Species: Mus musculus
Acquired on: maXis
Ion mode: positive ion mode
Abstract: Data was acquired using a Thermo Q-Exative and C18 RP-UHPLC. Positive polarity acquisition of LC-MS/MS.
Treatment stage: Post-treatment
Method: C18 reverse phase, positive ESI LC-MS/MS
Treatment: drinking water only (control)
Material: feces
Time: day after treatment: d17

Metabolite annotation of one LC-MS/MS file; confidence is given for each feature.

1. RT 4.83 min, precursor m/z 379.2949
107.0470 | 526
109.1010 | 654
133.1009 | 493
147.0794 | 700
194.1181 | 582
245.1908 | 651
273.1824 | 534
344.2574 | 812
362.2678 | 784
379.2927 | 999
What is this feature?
Best ion formula, uncertain: C22H39N2O3+.
Peak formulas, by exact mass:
- 379.2927 C22H39N2O3+ precursor
- 362.2678 C22H36NO3+ loss of NH3
- 344.2574 C22H34NO2+ loss of H2O + NH3
- 245.1908 C17H25O+
- 194.1181 C11H16NO2+
- 147.0794 C10H11O+
- 133.1009 C10H13+
- 109.1010 C8H13+

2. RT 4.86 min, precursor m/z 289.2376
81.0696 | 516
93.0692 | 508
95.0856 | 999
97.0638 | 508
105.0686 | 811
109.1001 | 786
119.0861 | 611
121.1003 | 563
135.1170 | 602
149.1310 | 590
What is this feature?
C16H33O4+; most likely C16H32O4 as [M+H]+. No structure assigned.
Peak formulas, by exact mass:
- 149.1310 C11H17+
- 135.1170 C10H15+
- 121.1003 C9H13+
- 119.0861 C9H11+
- 109.1001 C8H13+
- 105.0686 C8H9+
- 97.0638 C6H9O+
- 95.0856 C7H11+
- 93.0692 C7H9+
- 81.0696 C6H9+

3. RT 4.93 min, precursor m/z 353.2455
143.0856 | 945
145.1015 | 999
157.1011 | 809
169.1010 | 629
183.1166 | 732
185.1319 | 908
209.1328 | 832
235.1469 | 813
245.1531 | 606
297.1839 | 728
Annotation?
Ion formula C24H33O2+; adduct and structure open. Likely class: Steroids and steroid derivatives.
Peak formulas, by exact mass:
- 297.1839 C20H25O2+ loss of C4H8
- 245.1531 C16H21O2+
- 235.1469 C18H19+
- 209.1328 C16H17+
- 185.1319 C14H17+
- 183.1166 C14H15+
- 169.1010 C13H13+
- 157.1011 C12H13+
- 145.1015 C11H13+
- 143.0856 C11H11+
